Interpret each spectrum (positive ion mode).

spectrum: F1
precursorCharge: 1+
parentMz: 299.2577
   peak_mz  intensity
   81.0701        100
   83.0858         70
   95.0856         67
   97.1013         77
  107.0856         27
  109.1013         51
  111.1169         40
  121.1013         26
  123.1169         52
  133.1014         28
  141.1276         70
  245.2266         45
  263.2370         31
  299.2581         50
Fragments: 97.1013 C7H13+, 81.0701 C6H9+. Composition C18H35O3+; not identified further. Estimated probability 1.00. Retention time: 5.8 min.

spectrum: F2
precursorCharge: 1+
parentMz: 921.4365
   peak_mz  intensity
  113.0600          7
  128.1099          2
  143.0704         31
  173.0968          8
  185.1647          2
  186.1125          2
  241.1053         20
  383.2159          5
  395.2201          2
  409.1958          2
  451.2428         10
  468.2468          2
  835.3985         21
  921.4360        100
Unassigned. Retention time: 5.7 min.

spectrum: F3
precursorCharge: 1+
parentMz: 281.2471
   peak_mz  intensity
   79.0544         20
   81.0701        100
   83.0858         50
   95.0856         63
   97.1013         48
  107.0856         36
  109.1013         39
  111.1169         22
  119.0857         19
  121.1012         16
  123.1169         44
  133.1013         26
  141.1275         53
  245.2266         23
Main product ions: 141.1275 C9H17O+, 123.1169 C9H15+, 97.1013 C7H13+, 95.0856 C7H11+, 83.0858 C6H11+, 81.0701 C6H9+. Composition C18H33O2+; not identified further. Estimated probability 1.00. Retention time: 5.8 min.

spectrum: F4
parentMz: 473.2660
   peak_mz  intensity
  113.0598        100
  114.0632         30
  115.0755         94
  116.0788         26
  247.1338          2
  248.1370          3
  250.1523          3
No annotation. Retention time: 6.1 min.

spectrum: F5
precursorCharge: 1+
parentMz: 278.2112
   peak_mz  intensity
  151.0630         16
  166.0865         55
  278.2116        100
[M+H]+ of C17H27NO2: 2-Ethylhexyl 4-(dimethylamino)benzoate, CCCCC(CC)COC(=O)c1ccc(N(C)C)cc1. Likely class: Benzene and substituted derivatives. Estimated probability 0.93. Retention time: 6.3 min.
Structure candidates for C17H27NO2 [M+H]+, most likely first: 2-Ethylhexyl 4-(dimethylamino)benzoate, CCCCC(CC)COC(=O)c1ccc(N(C)C)cc1 0.93 | not listed 0.07

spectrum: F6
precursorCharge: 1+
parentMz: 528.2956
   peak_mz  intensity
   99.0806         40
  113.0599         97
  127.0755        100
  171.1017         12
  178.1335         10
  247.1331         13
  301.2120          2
Peaks explained: 127.0755 C7H11O2+, 113.0599 C6H9O2+. Likely formula C30H38O7 ([M+NH4]+, ion C30H42NO7+). Estimated probability 0.94. Retention time: 5.9 min.

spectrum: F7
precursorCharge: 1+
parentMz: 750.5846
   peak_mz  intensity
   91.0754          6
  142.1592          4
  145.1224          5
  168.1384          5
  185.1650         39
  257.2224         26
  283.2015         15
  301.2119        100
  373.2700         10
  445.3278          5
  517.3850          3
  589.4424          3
No confident match or formula. Retention time: 6.2 min.

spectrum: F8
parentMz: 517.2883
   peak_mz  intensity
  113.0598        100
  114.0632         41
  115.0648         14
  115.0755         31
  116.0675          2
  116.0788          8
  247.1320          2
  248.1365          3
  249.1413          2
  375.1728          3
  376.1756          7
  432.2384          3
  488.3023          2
Unknown. Retention time: 6.0 min.

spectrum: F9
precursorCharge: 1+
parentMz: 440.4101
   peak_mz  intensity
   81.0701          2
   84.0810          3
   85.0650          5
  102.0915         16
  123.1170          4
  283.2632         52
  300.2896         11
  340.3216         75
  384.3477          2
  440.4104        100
Peaks explained: 340.3216 C21H42NO2+, 283.2632 C18H35O2+, 102.0915 C5H12NO+. Likely formula C27H53NO3 ([M+H]+, ion C27H54NO3+). Likely class: Fatty Acyls. Estimated probability 0.97. Retention time: 5.7 min.
Structure candidates for C27H53NO3 [M+H]+, most likely first: CCCCCCCCCCCCCCCC(=O)OCCN1C(C)(C)CC(O)CC1(C)C (in silico) 0.20 | not listed 0.80

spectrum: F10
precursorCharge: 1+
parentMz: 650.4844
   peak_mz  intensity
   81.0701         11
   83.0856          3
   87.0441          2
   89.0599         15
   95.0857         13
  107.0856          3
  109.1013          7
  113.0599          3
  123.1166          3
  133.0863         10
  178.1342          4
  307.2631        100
Main product ions: 307.2631 C20H35O2+, 95.0857 C7H11+, 81.0701 C6H9+. Likely formula C34H64O10 ([M+NH4]+, ion C34H68NO10+). Likely class: Fatty Acyls. Estimated probability 0.94. Retention time: 6.4 min.
Structure candidates for C34H64O10 [M+NH4]+, most likely first: CCCCCC=CCC=CCCCCCCCC(=O)OCCOCCOCCOCCOCCOCCOCCOCCO (in silico) 0.19 | not listed 0.81

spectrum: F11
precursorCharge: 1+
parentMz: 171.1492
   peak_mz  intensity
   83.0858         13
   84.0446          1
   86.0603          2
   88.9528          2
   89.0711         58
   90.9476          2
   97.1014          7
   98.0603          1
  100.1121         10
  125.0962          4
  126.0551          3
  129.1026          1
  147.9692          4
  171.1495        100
Fragments: 100.1121 C6H14N+, 97.1014 C7H13+, 89.0711 C3H9N2O+, 83.0858 C6H11+. Likely formula C9H18N2O ([M+H]+, ion C9H19N2O+). Estimated probability 0.95. Retention time: 6.2 min.
Structure candidates for C9H18N2O [M+H]+, most likely first: 1-Cyclohexyl-3-ethylurea, CCNC(=O)NC1CCCCC1 0.23 | 2-amino-N-cyclohexylpropanamide, CC(N)C(=O)NC1CCCCC1 0.07 | not listed 0.70

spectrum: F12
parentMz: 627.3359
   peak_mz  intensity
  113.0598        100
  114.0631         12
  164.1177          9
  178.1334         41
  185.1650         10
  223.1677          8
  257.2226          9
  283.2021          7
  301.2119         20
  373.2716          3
Unknown. Retention time: 6.5 min.

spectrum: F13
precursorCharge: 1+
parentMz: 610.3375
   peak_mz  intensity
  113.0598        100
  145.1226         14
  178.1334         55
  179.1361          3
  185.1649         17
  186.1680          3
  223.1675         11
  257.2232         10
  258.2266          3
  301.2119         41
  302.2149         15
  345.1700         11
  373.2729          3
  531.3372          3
No confident match or formula. Retention time: 6.5 min.

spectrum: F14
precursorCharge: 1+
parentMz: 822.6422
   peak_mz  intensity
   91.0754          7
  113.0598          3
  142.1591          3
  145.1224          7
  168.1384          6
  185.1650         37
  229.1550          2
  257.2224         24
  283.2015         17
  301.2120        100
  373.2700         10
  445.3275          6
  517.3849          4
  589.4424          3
Not annotated. Retention time: 6.6 min.

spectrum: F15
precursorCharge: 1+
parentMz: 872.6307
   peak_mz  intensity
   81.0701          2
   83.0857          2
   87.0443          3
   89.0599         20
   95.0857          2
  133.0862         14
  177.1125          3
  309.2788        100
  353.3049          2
Fragment formulas: 309.2788 C20H37O2+, 133.0862 C6H13O3+, 89.0599 C4H9O2+. Likely formula C44H86O15 ([M+NH4]+, ion C44H90NO15+). Estimated probability 0.93. Retention time: 6.6 min.
Structure candidates for C44H86O15 [M+NH4]+, most likely first: CCCCCCCCC=CCCCCCCCC(=O)OCCOCCOCCOCCOCCOCCOCCOCCOCCOCCOCCOCCOCCO (in silico) 0.20 | not listed 0.80

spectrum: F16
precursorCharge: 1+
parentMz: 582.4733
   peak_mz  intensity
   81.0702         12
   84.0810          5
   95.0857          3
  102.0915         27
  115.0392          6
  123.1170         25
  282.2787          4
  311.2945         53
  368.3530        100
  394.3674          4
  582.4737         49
Composition C34H64NO6+; not identified further. Estimated probability 0.93. Retention time: 7.0 min.

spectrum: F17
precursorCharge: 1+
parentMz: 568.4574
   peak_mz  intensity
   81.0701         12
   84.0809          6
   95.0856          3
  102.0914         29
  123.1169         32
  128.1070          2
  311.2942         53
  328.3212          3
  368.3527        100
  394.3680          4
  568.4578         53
Fragment formulas: 368.3527 C23H46NO2+, 311.2942 C20H39O2+. Composition C33H62NO6+; not identified further. Estimated probability 0.99. Retention time: 6.4 min.

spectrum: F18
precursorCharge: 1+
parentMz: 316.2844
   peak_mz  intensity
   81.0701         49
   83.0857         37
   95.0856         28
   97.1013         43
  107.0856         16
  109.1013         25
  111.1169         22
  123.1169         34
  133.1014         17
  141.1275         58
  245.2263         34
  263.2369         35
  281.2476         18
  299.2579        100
Main product ions: 299.2579 C18H35O3+, 263.2369 C18H31O+, 141.1275 C9H17O+, 97.1013 C7H13+, 83.0857 C6H11+, 81.0701 C6H9+. Composition C18H38NO3+; not identified further. Estimated probability 1.00. Retention time: 5.8 min.

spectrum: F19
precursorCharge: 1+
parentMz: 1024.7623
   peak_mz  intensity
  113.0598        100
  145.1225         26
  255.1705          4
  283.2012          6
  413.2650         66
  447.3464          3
No annotation. Retention time: 6.4 min.

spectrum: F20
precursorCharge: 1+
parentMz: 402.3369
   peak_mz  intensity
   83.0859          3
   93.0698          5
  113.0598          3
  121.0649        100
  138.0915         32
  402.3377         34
Peaks explained: 138.0915 C8H12NO+, 121.0649 C8H9O+, 93.0698 C7H9+. Likely formula C26H43NO2 ([M+H]+, ion C26H44NO2+). Estimated probability 0.94. Retention time: 6.5 min.

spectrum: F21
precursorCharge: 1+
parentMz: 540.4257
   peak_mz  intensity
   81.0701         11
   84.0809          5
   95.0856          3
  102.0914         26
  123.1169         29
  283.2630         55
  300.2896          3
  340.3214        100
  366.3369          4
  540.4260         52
Composition C31H58NO6+; not identified further. Likely class: Fatty Acyls. Estimated probability 0.99. Retention time: 5.8 min.

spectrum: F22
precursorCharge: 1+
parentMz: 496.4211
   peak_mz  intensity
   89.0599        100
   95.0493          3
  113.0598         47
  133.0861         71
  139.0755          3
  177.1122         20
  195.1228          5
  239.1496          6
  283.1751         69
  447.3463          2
Fragment formulas: 283.1751 C12H27O7+, 113.0598 C6H9O2+. Likely formula C26H54O7 ([M+NH4]+, ion C26H58NO7+). Estimated probability 0.90. Retention time: 6.3 min.
Structure candidates for C26H54O7 [M+NH4]+, most likely first: 3,6,9,12,15,18-Hexaoxadotriacontan-1-ol, CCCCCCCCCCCCCCOCCOCCOCCOCCOCCOCCO 0.30 | CCCCCCCCCCCCC(C)OCCOCCOCCOCCOCCOCCO (in silico) 0.07 | not listed 0.63

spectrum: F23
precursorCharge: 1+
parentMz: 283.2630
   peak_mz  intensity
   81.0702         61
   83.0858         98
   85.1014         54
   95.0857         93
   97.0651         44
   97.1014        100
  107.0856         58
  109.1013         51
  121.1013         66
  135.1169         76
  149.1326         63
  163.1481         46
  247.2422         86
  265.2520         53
Fragments: 97.1014 C7H13+, 83.0858 C6H11+. Composition C18H35O2+; not identified further. Estimated probability 1.00. Retention time: 6.8 min.

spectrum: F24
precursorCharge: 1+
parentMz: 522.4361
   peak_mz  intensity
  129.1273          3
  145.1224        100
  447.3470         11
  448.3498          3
Likely formula C28H56O7 ([M+NH4]+, ion C28H60NO7+). Estimated probability 0.96. Retention time: 6.0 min.

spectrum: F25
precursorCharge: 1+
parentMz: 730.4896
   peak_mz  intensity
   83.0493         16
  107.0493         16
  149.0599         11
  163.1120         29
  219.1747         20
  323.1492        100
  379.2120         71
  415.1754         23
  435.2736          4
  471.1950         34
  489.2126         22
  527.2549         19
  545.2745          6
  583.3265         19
Assigned ions: 489.2126 C26H33O9+, 415.1754 C23H27O7+, 379.2120 C21H31O6+, 323.1492 C17H23O6+, 219.1747 C15H23O+, 163.1120 C11H15O+. Likely formula C42H64O9 ([M+NH4]+, ion C42H68NO9+). Likely class: Benzene and substituted derivatives. Estimated probability 0.91. Retention time: 6.9 min.
Structure candidates for C42H64O9 [M+NH4]+, most likely first: CCC(=O)OCC(CO)(COC(=O)CCc1cc(C(C)(C)C)c(O)c(C(C)(C)C)c1)COC(=O)CCc1cc(C(C)(C)C)c(O)c(C(C)(C)C)c1 (in silico) 0.12 | CC(C)(C)c1cc(CCC(=O)OCC(CO)(COCC2CO2)COC(=O)CCc2cc(C(C)(C)C)c(O)c(C(C)(C)C)c2)cc(C(C)(C)C)c1O (in silico) 0.08 | not listed 0.80

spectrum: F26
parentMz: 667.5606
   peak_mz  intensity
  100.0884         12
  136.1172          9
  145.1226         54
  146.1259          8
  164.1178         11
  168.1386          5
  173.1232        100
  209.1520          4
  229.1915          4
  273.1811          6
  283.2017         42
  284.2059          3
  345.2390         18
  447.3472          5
Unknown. Retention time: 7.0 min.

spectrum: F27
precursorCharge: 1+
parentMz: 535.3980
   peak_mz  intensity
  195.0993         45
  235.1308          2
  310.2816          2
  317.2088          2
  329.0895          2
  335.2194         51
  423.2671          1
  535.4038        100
No annotation. Retention time: 6.8 min.

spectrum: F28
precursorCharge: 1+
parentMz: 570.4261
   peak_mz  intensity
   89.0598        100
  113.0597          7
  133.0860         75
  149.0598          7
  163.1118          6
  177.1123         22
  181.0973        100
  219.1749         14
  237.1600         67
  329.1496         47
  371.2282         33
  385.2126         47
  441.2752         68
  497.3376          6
Assigned ions: 441.2752 C26H37N2O4+, 237.1600 C13H21N2O2+, 181.0973 C9H13N2O2+. [M+NH4]+ of C34H52N2O4: Antioxidant 1024, CC(C)(C)c1cc(CCC(=O)NNC(=O)CCc2cc(C(C)(C)C)c(O)c(C(C)(C)C)c2)cc(C(C)(C)C)c1O. Estimated probability 0.92. Retention time: 6.0 min.
Structure candidates for C34H52N2O4 [M+NH4]+, most likely first: Antioxidant 1024, CC(C)(C)c1cc(CCC(=O)NNC(=O)CCc2cc(C(C)(C)C)c(O)c(C(C)(C)C)c2)cc(C(C)(C)C)c1O 0.92 | not listed 0.08

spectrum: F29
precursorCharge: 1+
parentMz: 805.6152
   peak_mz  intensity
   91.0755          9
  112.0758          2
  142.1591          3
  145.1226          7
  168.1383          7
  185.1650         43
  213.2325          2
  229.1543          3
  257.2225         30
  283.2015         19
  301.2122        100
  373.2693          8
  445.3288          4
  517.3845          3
No confident match or formula. Retention time: 6.6 min.

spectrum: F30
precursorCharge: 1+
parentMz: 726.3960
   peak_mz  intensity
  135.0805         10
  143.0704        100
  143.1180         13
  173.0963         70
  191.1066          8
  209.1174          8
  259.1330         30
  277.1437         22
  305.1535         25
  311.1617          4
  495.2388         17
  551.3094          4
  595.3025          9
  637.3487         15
No confident match or formula. Retention time: 5.8 min.

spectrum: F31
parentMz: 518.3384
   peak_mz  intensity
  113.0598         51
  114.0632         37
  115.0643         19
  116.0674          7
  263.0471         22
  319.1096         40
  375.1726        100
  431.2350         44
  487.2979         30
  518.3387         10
Not annotated. Retention time: 6.0 min.

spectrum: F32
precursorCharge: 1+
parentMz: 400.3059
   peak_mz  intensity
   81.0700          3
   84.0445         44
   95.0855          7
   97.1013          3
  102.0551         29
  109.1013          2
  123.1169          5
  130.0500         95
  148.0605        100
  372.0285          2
Assigned ions: 148.0605 C5H10NO4+, 130.0500 C5H8NO3+. C22H41NO5, [M+H]+, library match (level 2). SMILES CCCCCCCCCCCCCCCCC(=O)NC(CCC(=O)O)C(=O)O Chain, branch and double-bond positions are not determined. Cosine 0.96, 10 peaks. Retention time: 5.8 min.

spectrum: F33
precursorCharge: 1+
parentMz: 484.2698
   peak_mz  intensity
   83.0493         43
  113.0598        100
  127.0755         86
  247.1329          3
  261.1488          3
Likely formula C28H34O6 ([M+NH4]+, ion C28H38NO6+). Likely class: Benzene and substituted derivatives. Estimated probability 0.99. Retention time: 6.1 min.
Structure candidates for C28H34O6 [M+NH4]+, most likely first: C=C(C)C(=O)OCCOc1ccc(C(C)(C)c2ccc(OCCOC(=O)C(C)=CC)cc2)cc1 (in silico) 0.19 | not listed 0.81

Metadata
Source: Homo sapiens
MS platform: Q Exactive
Material: tooth powder
Method: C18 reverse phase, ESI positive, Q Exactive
Clinical group: no disease reported
Extract: methanol-water (1:1)
Study: phase2 1000 teeth
Tags: Teeth, Stains
